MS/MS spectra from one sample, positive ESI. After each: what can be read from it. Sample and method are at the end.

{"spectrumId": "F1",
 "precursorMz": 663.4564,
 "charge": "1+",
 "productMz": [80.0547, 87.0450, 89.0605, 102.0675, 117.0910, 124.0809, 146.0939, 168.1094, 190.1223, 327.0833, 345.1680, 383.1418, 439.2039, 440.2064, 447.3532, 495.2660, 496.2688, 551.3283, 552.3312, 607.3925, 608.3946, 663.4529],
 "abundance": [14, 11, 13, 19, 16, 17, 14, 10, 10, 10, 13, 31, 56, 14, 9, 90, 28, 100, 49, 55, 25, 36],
 "annotation": ["", "", "", "", "", "", "", "", "", "", "", "C22H24O4P+", "C26H32O4P+", "", "", "C30H40O4P+", "", "C34H48O4P+", "", "C38H56O4P+", "", "precursor"]}
-> Level 3: C42H63O4P | [M+H]+ | Tris(2,4-di-tert-butylphenyl)phosphate or isomer | CC(C)(C)c1ccc(OP(=O)(Oc2ccc(C(C)(C)C)cc2C(C)(C)C)Oc2ccc(C(C)(C)C)cc2C(C)(C)C)c(C(C)(C)C)c1. Retention 6.3 min.

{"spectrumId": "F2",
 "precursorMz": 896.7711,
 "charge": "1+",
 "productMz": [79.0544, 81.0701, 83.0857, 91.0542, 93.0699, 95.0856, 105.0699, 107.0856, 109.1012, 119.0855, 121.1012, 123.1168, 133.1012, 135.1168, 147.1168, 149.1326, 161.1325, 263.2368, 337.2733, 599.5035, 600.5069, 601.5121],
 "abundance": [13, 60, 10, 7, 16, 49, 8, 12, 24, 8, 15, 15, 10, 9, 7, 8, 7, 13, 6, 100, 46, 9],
 "annotation": ["C6H7+", "C6H9+", "C6H11+", "C7H7+", "C7H9+", "C7H11+", "C8H9+", "C8H11+", "C8H13+", "C9H11+", "C9H13+", "C9H15+", "C10H13+", "C10H15+", "C11H15+", "C11H17+", "C12H17+", "C18H31O+", "C21H37O3+", "C39H67O4+", "", ""]}
-> [M+NH4]+ of TG 54:6, C57H98O6 (rule-based lipid annotation). Only the total of carbons and double bonds is known. Retention 5.8 min.

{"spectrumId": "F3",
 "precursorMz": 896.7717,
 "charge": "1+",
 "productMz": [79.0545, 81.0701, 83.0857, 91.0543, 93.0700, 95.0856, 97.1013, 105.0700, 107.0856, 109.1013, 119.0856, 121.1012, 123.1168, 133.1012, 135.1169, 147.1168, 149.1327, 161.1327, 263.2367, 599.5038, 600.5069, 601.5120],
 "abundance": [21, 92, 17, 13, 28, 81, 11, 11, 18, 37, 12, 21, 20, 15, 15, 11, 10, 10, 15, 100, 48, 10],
 "annotation": ["C6H7+", "C6H9+", "C6H11+", "C7H7+", "C7H9+", "C7H11+", "C7H13+", "C8H9+", "C8H11+", "C8H13+", "C9H11+", "C9H13+", "C9H15+", "C10H13+", "C10H15+", "C11H15+", "C11H17+", "C12H17+", "C18H31O+", "C39H67O4+", "", ""]}
-> [M+NH4]+ of TG 54:6, C57H98O6 (rule-based lipid annotation). Only the total of carbons and double bonds is known. Retention 6.9 min.

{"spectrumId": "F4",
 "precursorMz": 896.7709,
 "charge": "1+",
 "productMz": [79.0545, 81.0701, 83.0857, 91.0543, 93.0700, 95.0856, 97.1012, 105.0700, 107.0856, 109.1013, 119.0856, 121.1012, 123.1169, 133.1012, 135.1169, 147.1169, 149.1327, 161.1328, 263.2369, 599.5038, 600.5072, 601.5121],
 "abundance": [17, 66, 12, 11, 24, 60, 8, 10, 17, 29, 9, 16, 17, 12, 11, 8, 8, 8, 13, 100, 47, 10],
 "annotation": ["C6H7+", "C6H9+", "C6H11+", "C7H7+", "C7H9+", "C7H11+", "C7H13+", "C8H9+", "C8H11+", "C8H13+", "C9H11+", "C9H13+", "C9H15+", "C10H13+", "C10H15+", "C11H15+", "C11H17+", "C12H17+", "C18H31O+", "C39H67O4+", "", ""]}
-> Level 3: TG 54:6 | C57H98O6 | [M+NH4]+. Retention 6.7 min.

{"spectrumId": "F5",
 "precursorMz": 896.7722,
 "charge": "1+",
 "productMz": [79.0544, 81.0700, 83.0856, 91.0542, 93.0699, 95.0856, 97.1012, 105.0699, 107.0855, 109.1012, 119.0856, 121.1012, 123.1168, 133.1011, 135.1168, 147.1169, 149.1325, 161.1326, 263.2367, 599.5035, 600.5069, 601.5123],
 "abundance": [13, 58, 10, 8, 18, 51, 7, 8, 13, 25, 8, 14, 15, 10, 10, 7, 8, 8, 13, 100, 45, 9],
 "annotation": ["C6H7+", "C6H9+", "C6H11+", "C7H7+", "C7H9+", "C7H11+", "C7H13+", "C8H9+", "C8H11+", "C8H13+", "C9H11+", "C9H13+", "C9H15+", "C10H13+", "C10H15+", "C11H15+", "C11H17+", "C12H17+", "C18H31O+", "C39H67O4+", "", ""]}
-> Level 3: TG 54:6 | C57H98O6 | [M+NH4]+. Retention 6.1 min.

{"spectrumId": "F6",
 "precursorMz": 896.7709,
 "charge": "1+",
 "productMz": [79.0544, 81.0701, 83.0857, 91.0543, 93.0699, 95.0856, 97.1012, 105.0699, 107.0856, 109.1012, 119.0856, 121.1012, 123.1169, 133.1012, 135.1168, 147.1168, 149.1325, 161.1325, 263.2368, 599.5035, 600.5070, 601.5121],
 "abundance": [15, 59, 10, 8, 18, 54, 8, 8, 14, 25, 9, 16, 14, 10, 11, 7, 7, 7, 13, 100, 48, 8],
 "annotation": ["C6H7+", "C6H9+", "C6H11+", "C7H7+", "C7H9+", "C7H11+", "C7H13+", "C8H9+", "C8H11+", "C8H13+", "C9H11+", "C9H13+", "C9H15+", "C10H13+", "C10H15+", "C11H15+", "C11H17+", "C12H17+", "C18H31O+", "C39H67O4+", "", ""]}
-> Lipid: TG 54:6 (C57H98O6, [M+NH4]+). Retention 6.4 min.

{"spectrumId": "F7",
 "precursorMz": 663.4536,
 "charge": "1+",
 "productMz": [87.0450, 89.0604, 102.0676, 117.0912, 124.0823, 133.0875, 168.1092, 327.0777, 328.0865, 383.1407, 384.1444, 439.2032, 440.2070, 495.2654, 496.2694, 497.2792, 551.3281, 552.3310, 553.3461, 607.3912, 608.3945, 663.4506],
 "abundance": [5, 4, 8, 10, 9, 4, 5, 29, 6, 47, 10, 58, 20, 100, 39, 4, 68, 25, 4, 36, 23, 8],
 "annotation": ["", "", "", "", "", "", "", "C18H16O4P+", "", "C22H24O4P+", "", "C26H32O4P+", "", "C30H40O4P+", "", "C30H42O4P+", "C34H48O4P+", "", "", "C38H56O4P+", "", "precursor"]}
-> Putatively Tris(2,4-di-tert-butylphenyl)phosphate (C42H63O4P, [M+H]+): CC(C)(C)c1ccc(OP(=O)(Oc2ccc(C(C)(C)C)cc2C(C)(C)C)Oc2ccc(C(C)(C)C)cc2C(C)(C)C)c(C(C)(C)C)c1. Retention 6.1 min.

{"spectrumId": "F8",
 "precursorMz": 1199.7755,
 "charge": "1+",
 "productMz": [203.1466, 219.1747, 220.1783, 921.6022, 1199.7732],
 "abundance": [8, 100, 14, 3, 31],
 "annotation": ["", "C15H23O+ (piece *Cc1cc(C(C)(C)C)c(O)c(C(C)(C)C)c1)", "", "", "precursor"]}
-> C73H108O12, seen as [M+Na]+; assigned to Antioxidant 1010, CC(C)(C)c1cc(CCC(=O)OCC(COC(=O)CCc2cc(C(C)(C)C)c(O)c(C(C)(C)C)c2)(COC(=O)CCc2cc(C(C)(C)C)c(O)c(C(C)(C)C)c2)COC(=O)CCc2cc(C(C)(C)C)c(O)c(C(C)(C)C)c2)cc(C(C)(C)C)c1O. Confidence 0.96. Retention 6.9 min.
Candidates for C73H108O12 [M+Na]+, with the chance of each: Antioxidant 1010, CC(C)(C)c1cc(CCC(=O)OCC(COC(=O)CCc2cc(C(C)(C)C)c(O)c(C(C)(C)C)c2)(COC(=O)CCc2cc(C(C)(C)C)c(O)c(C(C)(C)C)c2)COC(=O)CCc2cc(C(C)(C)C)c(O)c(C(C)(C)C)c2)cc(C(C)(C)C)c1O (0.96) | something else (0.04)

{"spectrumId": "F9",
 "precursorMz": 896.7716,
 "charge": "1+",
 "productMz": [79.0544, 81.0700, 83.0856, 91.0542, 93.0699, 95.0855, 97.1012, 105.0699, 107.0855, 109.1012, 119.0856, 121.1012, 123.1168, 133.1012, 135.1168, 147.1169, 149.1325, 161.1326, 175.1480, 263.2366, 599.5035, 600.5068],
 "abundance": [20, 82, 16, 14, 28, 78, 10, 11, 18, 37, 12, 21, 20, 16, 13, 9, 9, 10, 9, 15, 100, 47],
 "annotation": ["C6H7+", "C6H9+", "C6H11+", "C7H7+", "C7H9+", "C7H11+", "C7H13+", "C8H9+", "C8H11+", "C8H13+", "C9H11+", "C9H13+", "C9H15+", "C10H13+", "C10H15+", "C11H15+", "C11H17+", "C12H17+", "C13H19+", "C18H31O+", "C39H67O4+", ""]}
-> triacylglycerol; TG 54:6; C57H98O6; [M+NH4]+. Retention 6.3 min.

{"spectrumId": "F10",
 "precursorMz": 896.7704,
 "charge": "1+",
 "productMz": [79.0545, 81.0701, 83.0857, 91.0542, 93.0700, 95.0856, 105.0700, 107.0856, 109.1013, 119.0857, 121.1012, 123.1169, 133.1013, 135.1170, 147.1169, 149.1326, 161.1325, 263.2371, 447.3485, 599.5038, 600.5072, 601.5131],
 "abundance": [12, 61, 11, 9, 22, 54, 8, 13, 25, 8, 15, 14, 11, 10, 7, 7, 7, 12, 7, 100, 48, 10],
 "annotation": ["C6H7+", "C6H9+", "C6H11+", "C7H7+", "C7H9+", "C7H11+", "C8H9+", "C8H11+", "C8H13+", "C9H11+", "C9H13+", "C9H15+", "C10H13+", "C10H15+", "C11H15+", "C11H17+", "C12H17+", "C18H31O+", "C28H47O4+", "C39H67O4+", "", ""]}
-> Level 3: TG 54:6 | C57H98O6 | [M+NH4]+. Retention 7.0 min.

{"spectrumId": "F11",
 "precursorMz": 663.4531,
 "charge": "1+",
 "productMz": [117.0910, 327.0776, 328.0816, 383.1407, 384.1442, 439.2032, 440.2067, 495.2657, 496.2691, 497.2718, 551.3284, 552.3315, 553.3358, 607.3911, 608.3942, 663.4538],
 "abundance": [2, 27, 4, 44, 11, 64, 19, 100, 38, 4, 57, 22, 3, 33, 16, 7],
 "annotation": ["", "C18H16O4P+", "", "C22H24O4P+", "", "C26H32O4P+", "", "C30H40O4P+", "", "", "C34H48O4P+", "", "", "C38H56O4P+", "", "precursor"]}
-> Putatively Tris(2,4-di-tert-butylphenyl)phosphate (C42H63O4P, [M+H]+): CC(C)(C)c1ccc(OP(=O)(Oc2ccc(C(C)(C)C)cc2C(C)(C)C)Oc2ccc(C(C)(C)C)cc2C(C)(C)C)c(C(C)(C)C)c1. Compound class: Organic acids and derivatives / Organic phosphoric acids and derivatives. Retention 6.0 min.

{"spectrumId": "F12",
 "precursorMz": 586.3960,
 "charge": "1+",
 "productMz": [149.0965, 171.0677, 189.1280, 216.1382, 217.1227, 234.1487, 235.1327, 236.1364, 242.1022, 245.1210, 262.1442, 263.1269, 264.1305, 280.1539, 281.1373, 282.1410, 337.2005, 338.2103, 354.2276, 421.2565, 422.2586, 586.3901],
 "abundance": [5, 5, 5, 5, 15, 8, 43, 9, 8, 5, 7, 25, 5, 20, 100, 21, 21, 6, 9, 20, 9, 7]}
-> No confident match or formula. Retention 5.7 min.

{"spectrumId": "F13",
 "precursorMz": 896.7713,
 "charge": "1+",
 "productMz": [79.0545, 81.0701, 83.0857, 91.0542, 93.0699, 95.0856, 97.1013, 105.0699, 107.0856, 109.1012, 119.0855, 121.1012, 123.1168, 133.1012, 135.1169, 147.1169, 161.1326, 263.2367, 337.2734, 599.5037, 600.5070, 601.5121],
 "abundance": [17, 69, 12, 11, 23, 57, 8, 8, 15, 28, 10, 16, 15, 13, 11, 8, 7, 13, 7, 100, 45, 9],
 "annotation": ["C6H7+", "C6H9+", "C6H11+", "C7H7+", "C7H9+", "C7H11+", "C7H13+", "C8H9+", "C8H11+", "C8H13+", "C9H11+", "C9H13+", "C9H15+", "C10H13+", "C10H15+", "C11H15+", "C12H17+", "C18H31O+", "C21H37O3+", "C39H67O4+", "", ""]}
-> Lipid: TG 54:6 (C57H98O6, [M+NH4]+). Retention 6.8 min.

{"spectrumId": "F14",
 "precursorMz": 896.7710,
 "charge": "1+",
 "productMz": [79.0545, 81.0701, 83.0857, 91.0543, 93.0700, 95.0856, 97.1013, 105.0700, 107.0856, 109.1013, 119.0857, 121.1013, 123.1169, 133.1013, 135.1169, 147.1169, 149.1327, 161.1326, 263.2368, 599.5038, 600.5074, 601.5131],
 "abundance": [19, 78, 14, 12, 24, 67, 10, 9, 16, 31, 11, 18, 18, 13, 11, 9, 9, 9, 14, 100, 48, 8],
 "annotation": ["C6H7+", "C6H9+", "C6H11+", "C7H7+", "C7H9+", "C7H11+", "C7H13+", "C8H9+", "C8H11+", "C8H13+", "C9H11+", "C9H13+", "C9H15+", "C10H13+", "C10H15+", "C11H15+", "C11H17+", "C12H17+", "C18H31O+", "C39H67O4+", "", ""]}
-> triacylglycerol; TG 54:6; C57H98O6; [M+NH4]+. Retention 6.6 min.

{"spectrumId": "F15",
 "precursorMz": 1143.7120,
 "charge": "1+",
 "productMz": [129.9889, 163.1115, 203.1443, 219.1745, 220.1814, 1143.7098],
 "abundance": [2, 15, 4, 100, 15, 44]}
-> Not annotated. Retention 6.3 min.

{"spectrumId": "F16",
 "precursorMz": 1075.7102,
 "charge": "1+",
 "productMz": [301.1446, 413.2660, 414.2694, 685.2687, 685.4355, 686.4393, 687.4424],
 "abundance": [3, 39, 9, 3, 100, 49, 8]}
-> Unknown. Retention 6.0 min.

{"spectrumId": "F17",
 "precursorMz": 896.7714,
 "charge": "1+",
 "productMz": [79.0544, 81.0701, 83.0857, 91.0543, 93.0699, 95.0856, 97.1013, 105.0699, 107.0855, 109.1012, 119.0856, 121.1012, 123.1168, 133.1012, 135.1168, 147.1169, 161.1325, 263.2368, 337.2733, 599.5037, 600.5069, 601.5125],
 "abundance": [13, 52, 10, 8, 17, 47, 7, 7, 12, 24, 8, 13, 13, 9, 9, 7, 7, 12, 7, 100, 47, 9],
 "annotation": ["C6H7+", "C6H9+", "C6H11+", "C7H7+", "C7H9+", "C7H11+", "C7H13+", "C8H9+", "C8H11+", "C8H13+", "C9H11+", "C9H13+", "C9H15+", "C10H13+", "C10H15+", "C11H15+", "C12H17+", "C18H31O+", "C21H37O3+", "C39H67O4+", "", ""]}
-> Level 3: TG 54:6 | C57H98O6 | [M+NH4]+. Retention 6.2 min.

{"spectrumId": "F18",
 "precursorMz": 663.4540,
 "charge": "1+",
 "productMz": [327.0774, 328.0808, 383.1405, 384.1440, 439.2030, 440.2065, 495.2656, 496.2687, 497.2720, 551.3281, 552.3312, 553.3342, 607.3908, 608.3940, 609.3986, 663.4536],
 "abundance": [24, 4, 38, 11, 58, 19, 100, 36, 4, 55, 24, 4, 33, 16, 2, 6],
 "annotation": ["C18H16O4P+", "", "C22H24O4P+", "", "C26H32O4P+", "", "C30H40O4P+", "", "", "C34H48O4P+", "", "", "C38H56O4P+", "", "", "precursor"]}
-> [M+H]+ of Tris(2,4-di-tert-butylphenyl)phosphate (C42H63O4P); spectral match. CC(C)(C)c1cc(C(C)(C)C)ccc1OP(=O)(Oc1ccc(C(C)(C)C)cc1C(C)(C)C)Oc1ccc(C(C)(C)C)cc1C(C)(C)C. Class: Organic acids and derivatives > Organic phosphoric acids and derivatives. Retention 5.9 min.

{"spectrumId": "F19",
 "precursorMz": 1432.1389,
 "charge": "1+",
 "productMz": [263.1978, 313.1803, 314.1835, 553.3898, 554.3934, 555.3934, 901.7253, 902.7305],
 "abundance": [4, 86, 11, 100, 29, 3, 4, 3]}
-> Not annotated. Retention 6.6 min.

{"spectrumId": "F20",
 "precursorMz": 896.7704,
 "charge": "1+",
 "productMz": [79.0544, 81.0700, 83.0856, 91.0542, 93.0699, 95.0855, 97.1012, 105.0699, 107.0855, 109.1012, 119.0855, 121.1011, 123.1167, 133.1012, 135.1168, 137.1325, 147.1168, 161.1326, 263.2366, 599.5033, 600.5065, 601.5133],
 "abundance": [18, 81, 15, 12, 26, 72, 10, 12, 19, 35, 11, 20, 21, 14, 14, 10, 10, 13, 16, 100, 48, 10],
 "annotation": ["C6H7+", "C6H9+", "C6H11+", "C7H7+", "C7H9+", "C7H11+", "C7H13+", "C8H9+", "C8H11+", "C8H13+", "C9H11+", "C9H13+", "C9H15+", "C10H13+", "C10H15+", "C10H17+", "C11H15+", "C12H17+", "C18H31O+", "C39H67O4+", "", ""]}
-> [M+NH4]+ of TG 54:6, C57H98O6 (rule-based lipid annotation). Retention 5.9 min.

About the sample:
Organism: Zea mays
Instrument: Q-Exactive
Preparation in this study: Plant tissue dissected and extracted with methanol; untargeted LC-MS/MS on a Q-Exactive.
Extract: methanol
Treatment: untreated control
Material: corn plant tissue
Project: Corn-Bacillus Interaction V
